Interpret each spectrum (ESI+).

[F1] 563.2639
104.107 / 6.0 <C5H14NO+> | 128.049 / 2.0 <C9H6N+> | 174.056 / 2.5 <C7H9FNO3+> | 184.074 / 10.8 | 185.077 / 2.1 | 446.229 / 1.6 | 490.234 / 3.8 <C26H29FN7O2+ (CH3N3O lost)> | 503.241 / 1.9 <C25H28FN10O+ (C2H4O2 lost)> | 504.250 / 10.8 | 563.265 / 100.0 <C27H32FN10O3+ (precursor)>
ID: Ion C27H32FN10O3+; neutral C27H31FN10O3, RDBE 17; structure open. Eluted at 327 s.

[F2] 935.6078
104.106 / 15.9 <C5H14NO+> | 184.073 / 44.4 <C5H15NO4P+> | 185.076 / 4.4 | 450.300 / 5.0 | 468.307 / 100.0 <C22H47NO7P+> | 469.312 / 23.0 | 470.310 / 3.5 | 490.292 / 3.9 | 935.605 / 8.5 <C44H93N2O14P2+ (precursor)>
ID: Ion formula C44H93N2O14P2+; adduct and structure open. Confidence 0.98. Eluted at 183 s.

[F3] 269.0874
94.039 / 3.7 <C4H4N3+ (C6H9NO5 lost)> | 110.035 / 10.0 <C4H4N3O+ (C6H9NO4 lost)> | 110.070 / 4.5 | 119.035 / 5.0 | 135.031 / 6.9 | 137.046 / 100.0 <C5H5N4O+ (C5H8O4 lost)> | 138.047 / 7.2 | 152.056 / 24.8 | 153.042 / 7.1 | 193.100 / 6.2
ID: Formula C10H12N4O5, ion [M+H]+. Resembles Inosine (OCC1OC(n2cnc3c(O)ncnc32)C(O)C1O) but not peak for peak; possibly an isomer. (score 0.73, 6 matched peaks). Eluted at 31 s.

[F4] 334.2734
91.055 / 60.9 <C7H7+> | 110.059 / 14.2 | 123.082 / 9.9 | 173.127 / 12.3 | 177.050 / 9.7 | 242.212 / 100.0 <C14H28NO2+ (C7H8 lost)> | 243.216 / 15.0 | 269.186 / 13.6 | 297.186 / 12.1 | 334.274 / 45.9 <C21H36NO2+ (precursor)>
ID: Ion formula C21H36NO2+; adduct and structure open. Confidence 0.94. Eluted at 149 s.
Possible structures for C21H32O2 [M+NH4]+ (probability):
- 5beta-pregnan-3,20-dione, CC(=O)C1CCC2C3CCC4CC(=O)CCC4(C)C3CCC12C: 0.07
- pregnenolone, CC(=O)C1CCC2C3CC=C4CC(O)CCC4(C)C3CCC12C: 0.05
- something else: 0.88

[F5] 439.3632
85.031 / 13.2 | 116.071 / 40.7 <C5H10NO2+> | 158.092 / 78.7 <C6H12N3O2+> | 169.026 / 22.5 | 175.119 / 37.6 <C6H15N4O2+> | 266.283 / 14.4 | 313.270 / 14.9 | 380.314 / 17.9 | 422.334 / 18.4 | 439.362 / 100.0 <C24H47N4O3+ (precursor)>
ID: Tentative: FA 18:1 amide of arginine (C24H46N4O3, [M+H]+). Eluted at 237 s.

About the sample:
Source: Mus musculus
Mass spectrometer: impact
Material: feces
Genotype: ApoE knockout
Dataset: ApoE-Knockout Mice Hypoxia Antibiotics
Tags: Fecal, Mouse, Hypoxia
Accession: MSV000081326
